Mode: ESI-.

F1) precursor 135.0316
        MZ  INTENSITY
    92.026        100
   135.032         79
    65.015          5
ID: The ion is C5H3N4O-. Confidence 1.00. tR 0.8 min. Energy setting: 40.
Peak assignments: 65.015 C3HN2- (loss of C2H2N2O); 92.026 C4H2N3- (loss of HNCO); 135.032 precursor

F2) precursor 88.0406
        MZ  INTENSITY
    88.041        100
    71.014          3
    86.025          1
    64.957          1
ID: The ion is C3H6NO2-. Possibly formed in the source. Confidence 1.00. tR 0.8 min. Energy setting: 40.
Peak assignments: 71.014 C3H3O2- (loss of NH3); 88.041 precursor

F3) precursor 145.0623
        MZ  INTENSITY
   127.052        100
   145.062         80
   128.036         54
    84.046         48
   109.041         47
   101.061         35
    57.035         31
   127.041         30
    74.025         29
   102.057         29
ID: The ion is C5H9N2O3-. Class: Carboxylic acids and derivatives. Confidence 1.00. tR 0.8 min. Energy setting: 40.
Peak assignments: 57.035 C3H5O- (loss of C2H4N2O2); 74.025 C2H4NO2- (loss of C3H5NO); 84.046 C4H6NO- (loss of CH3NO2); 102.057 C4H8NO2- (loss of HNCO); 109.041 C5H5N2O- (loss of 2 H2O); 127.052 C5H7N2O2- (loss of H2O); 128.036 C5H6NO3- (loss of NH3); 145.062 precursor

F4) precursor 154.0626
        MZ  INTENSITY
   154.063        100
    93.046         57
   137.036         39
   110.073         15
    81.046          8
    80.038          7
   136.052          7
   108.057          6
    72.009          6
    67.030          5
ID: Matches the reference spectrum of histidine. Formula C6H9N3O2, ion [M-H]-, structure [nH]1cnc(CC(N)C(=O)O)c1. No standard was run, so an isomer is possible. tR 0.8 min. Energy setting: 40.
Peak assignments: 67.030 C3H3N2- (loss of C3H5NO2); 72.009 C2H2NO2- (loss of C4H6N2); 81.046 C4H5N2- from *Cc1c[nH]cn1; 93.046 C5H5N2- (loss of CH3NO2); 108.057 C5H6N3- (loss of CH2O2); 110.073 C5H8N3- (loss of CO2); 136.052 C6H6N3O- (loss of H2O); 137.036 C6H5N2O2- (loss of NH3); 154.063 precursor

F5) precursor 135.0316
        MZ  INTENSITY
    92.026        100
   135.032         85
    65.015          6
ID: The ion is C5H3N4O-. Confidence 1.00. tR 0.9 min. Energy setting: 40.
Peak assignments: 65.015 C3HN2- (loss of C2H2N2O); 92.026 C4H2N3- (loss of HNCO); 135.032 precursor

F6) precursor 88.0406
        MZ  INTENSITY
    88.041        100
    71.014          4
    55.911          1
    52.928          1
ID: The ion is C3H6NO2-. Confidence 0.99. tR 0.9 min. Energy setting: 40.
Chance of each structure for C3H7NO2 [M-H]-: Alanine, CC(N)C(=O)O: 0.14; Lactamide, CC(O)C(N)=O: 0.09; 2-amino-3-methyloxiran-2-ol, CC1OC1(N)O: 0.05; other: 0.72
Peak assignments: 71.014 C3H3O2- (loss of NH3); 88.041 precursor

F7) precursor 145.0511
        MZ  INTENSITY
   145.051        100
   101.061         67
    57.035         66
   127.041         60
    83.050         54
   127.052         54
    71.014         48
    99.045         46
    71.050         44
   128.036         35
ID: The ion is C6H9O4-. Confidence 1.00. tR 0.9 min. Energy setting: 40.
Peak assignments: 57.035 C3H5O- (loss of C3H4O3); 71.014 C3H3O2- (loss of C3H6O2); 71.050 C4H7O- (loss of C2H2O3); 83.050 C5H7O- (loss of CH2O3); 99.045 C5H7O2- (loss of CH2O2); 101.061 C5H9O2- (loss of CO2); 127.041 C6H7O3- (loss of H2O); 145.051 precursor

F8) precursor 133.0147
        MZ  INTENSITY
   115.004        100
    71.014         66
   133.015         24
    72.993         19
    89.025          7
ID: The ion is C4H5O5-. Confidence 1.00. tR 0.9 min. Energy setting: 40.
Peak assignments: 71.014 C3H3O2- (loss of CH2O3); 72.993 C2HO3- (loss of C2H4O2); 89.025 C3H5O3- (loss of CO2); 115.004 C4H3O4- (loss of H2O); 133.015 precursor

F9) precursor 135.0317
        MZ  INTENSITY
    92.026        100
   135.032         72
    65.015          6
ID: The ion is C5H3N4O-. Confidence 1.00. tR 0.9 min. Energy setting: 40.
Peak assignments: 65.015 C3HN2- (loss of C2H2N2O); 92.026 C4H2N3- (loss of HNCO); 135.032 precursor

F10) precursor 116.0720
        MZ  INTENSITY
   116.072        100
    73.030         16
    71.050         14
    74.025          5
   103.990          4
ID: C5H10NO2-; most likely C5H11NO2 as [M-H]-. No structure assigned. Confidence 0.97. tR 1.0 min. Energy setting: 40.
Peak assignments: 71.050 C4H7O- (loss of CH3NO); 73.030 C3H5O2- (loss of C2H5N); 74.025 C2H4NO2- (loss of C3H6); 116.072 precursor

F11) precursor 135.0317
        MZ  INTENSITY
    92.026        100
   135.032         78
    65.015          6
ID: The ion is C5H3N4O-. Class: Imidazopyrimidines. Confidence 1.00. tR 1.0 min. Energy setting: 40.
Peak assignments: 65.015 C3HN2- (loss of C2H2N2O); 92.026 C4H2N3- (loss of HNCO); 135.032 precursor

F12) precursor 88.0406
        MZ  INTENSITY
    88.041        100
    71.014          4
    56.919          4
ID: The ion is C3H6NO2-. Confidence 0.91. tR 1.0 min. Energy setting: 40.
Chance of each structure for C3H7NO2 [M-H]-: Alanine, CC(N)C(=O)O: 0.07; Lactamide, CC(O)C(N)=O: 0.05; other: 0.88
Peak assignments: 71.014 C3H3O2- (loss of NH3); 88.041 precursor

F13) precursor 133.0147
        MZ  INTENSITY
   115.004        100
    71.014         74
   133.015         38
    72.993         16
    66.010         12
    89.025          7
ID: The ion is C4H5O5-. Class: Hydroxy acids and derivatives. Confidence 1.00. tR 1.1 min. Energy setting: 40.
Peak assignments: 71.014 C3H3O2- (loss of CH2O3); 72.993 C2HO3- (loss of C2H4O2); 89.025 C3H5O3- (loss of CO2); 115.004 C4H3O4- (loss of H2O); 133.015 precursor

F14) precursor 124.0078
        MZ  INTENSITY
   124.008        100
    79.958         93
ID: Putatively Taurine (C2H7NO3S, [M-H]-): NCCS(=O)(=O)O Regioisomers cannot be ruled out by MS2. tR 1.1 min. Energy setting: 40.

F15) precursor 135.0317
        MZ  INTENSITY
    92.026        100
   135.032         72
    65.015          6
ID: The ion is C5H3N4O-. Class: Imidazopyrimidines. Confidence 1.00. tR 1.2 min. Energy setting: 40.
Peak assignments: 65.015 C3HN2- (loss of C2H2N2O); 92.026 C4H2N3- (loss of HNCO); 135.032 precursor

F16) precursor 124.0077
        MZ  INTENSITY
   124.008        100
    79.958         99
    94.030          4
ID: [M-H]-, C2H7NO3S, NCCS(=O)(=O)O, Taurine [level 2] No standard was run, so an isomer is possible. tR 1.2 min. Energy setting: 40.

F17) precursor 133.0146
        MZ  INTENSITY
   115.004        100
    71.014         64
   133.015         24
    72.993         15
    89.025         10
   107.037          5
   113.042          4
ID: The ion is C4H5O5-. Confidence 0.92. tR 1.2 min. Energy setting: 40.
Peak assignments: 71.014 C3H3O2- (loss of CH2O3); 72.993 C2HO3- (loss of C2H4O2); 89.025 C3H5O3- (loss of CO2); 115.004 C4H3O4- (loss of H2O); 133.015 precursor

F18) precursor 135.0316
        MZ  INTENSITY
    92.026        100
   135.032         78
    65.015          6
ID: The ion is C5H3N4O-. Class: Imidazopyrimidines. Confidence 1.00. tR 1.2 min. Energy setting: 40.
Peak assignments: 65.015 C3HN2- (loss of C2H2N2O); 92.026 C4H2N3- (loss of HNCO); 135.032 precursor

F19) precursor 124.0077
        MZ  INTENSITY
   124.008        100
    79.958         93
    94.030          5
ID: Taurine, NCCS(=O)(=O)O or a close isomer (C2H7NO3S, [M-H]-). Confidence 0.95. tR 1.2 min. Energy setting: 40.
Chance of each structure for C2H7NO3S [M-H]-: Taurine, NCCS(=O)(=O)O: 0.48; other: 0.52

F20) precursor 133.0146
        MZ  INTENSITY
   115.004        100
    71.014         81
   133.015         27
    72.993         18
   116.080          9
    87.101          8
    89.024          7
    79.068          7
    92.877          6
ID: The ion is C4H5O5-. Confidence 0.92. tR 1.3 min. Energy setting: 40.
Peak assignments: 71.014 C3H3O2- (loss of CH2O3); 72.993 C2HO3- (loss of C2H4O2); 89.024 C3H5O3- (loss of CO2); 115.004 C4H3O4- (loss of H2O); 133.015 precursor

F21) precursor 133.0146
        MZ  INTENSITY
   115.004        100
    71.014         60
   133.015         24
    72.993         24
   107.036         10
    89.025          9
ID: The ion is C4H5O5-. Confidence 0.92. tR 1.3 min. Energy setting: 40.
Peak assignments: 71.014 C3H3O2- (loss of CH2O3); 72.993 C2HO3- (loss of C2H4O2); 89.025 C3H5O3- (loss of CO2); 115.004 C4H3O4- (loss of H2O); 133.015 precursor

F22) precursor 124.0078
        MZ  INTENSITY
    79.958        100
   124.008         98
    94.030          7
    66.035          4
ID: C2H7NO3S, seen as [M-H]-. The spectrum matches Taurine, NCCS(=O)(=O)O (MSI level 2). No standard was run, so an isomer is possible. tR 1.4 min. Energy setting: 40.

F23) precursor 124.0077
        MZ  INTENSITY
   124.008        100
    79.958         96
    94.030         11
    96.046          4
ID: Taurine, NCCS(=O)(=O)O or a close isomer (C2H7NO3S, [M-H]-). Confidence 0.95. tR 1.5 min. Energy setting: 40.
Chance of each structure for C2H7NO3S [M-H]-: Taurine, NCCS(=O)(=O)O: 0.48; other: 0.52

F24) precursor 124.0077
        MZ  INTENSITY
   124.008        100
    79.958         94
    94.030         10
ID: Taurine, NCCS(=O)(=O)O or a close isomer (C2H7NO3S, [M-H]-). Confidence 0.95. tR 1.5 min. Energy setting: 40.
Chance of each structure for C2H7NO3S [M-H]-: Taurine, NCCS(=O)(=O)O: 0.48; other: 0.52

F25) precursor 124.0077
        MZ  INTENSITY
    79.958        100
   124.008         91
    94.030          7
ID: Taurine, NCCS(=O)(=O)O or a close isomer (C2H7NO3S, [M-H]-). Confidence 0.95. tR 1.6 min. Energy setting: 40.
Chance of each structure for C2H7NO3S [M-H]-: Taurine, NCCS(=O)(=O)O: 0.48; other: 0.52

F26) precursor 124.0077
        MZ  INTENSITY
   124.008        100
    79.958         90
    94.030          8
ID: Taurine, NCCS(=O)(=O)O or a close isomer (C2H7NO3S, [M-H]-). Confidence 0.95. tR 1.6 min. Energy setting: 40.
Chance of each structure for C2H7NO3S [M-H]-: Taurine, NCCS(=O)(=O)O: 0.48; other: 0.52

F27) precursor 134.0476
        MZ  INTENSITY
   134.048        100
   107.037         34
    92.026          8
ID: The ion is C5H4N5-. Confidence 1.00. tR 1.6 min. Energy setting: 40.
Peak assignments: 92.026 C4H2N3- (loss of CH2N2); 107.037 C4H3N4- (loss of HCN); 134.048 precursor

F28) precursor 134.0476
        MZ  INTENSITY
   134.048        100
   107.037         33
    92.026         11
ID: The ion is C5H4N5-. Confidence 1.00. tR 1.7 min. Energy setting: 40.
Peak assignments: 92.026 C4H2N3- (loss of CH2N2); 107.037 C4H3N4- (loss of HCN); 134.048 precursor

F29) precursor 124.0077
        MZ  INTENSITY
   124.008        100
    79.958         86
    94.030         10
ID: Taurine, NCCS(=O)(=O)O or a close isomer (C2H7NO3S, [M-H]-). Confidence 0.95. tR 1.7 min. Energy setting: 40.
Chance of each structure for C2H7NO3S [M-H]-: Taurine, NCCS(=O)(=O)O: 0.48; other: 0.52

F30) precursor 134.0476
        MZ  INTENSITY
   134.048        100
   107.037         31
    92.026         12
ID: The ion is C5H4N5-. Confidence 1.00. tR 1.7 min. Energy setting: 40.
Peak assignments: 92.026 C4H2N3- (loss of CH2N2); 107.037 C4H3N4- (loss of HCN); 134.048 precursor

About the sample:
Source: Homo sapiens
Instrument: Thermo Q Exactive HF-X Orbitrap
Method: reversed phase C18, negative mode
Material: monocytes (cultured cells)
Treatment: untreated control
Sample metadata: sample source: Cultured cells; chromatography: Reversed phase; ACQUITY UPLC BEH C18 (100 x 2.1mm,1.7um)
Project: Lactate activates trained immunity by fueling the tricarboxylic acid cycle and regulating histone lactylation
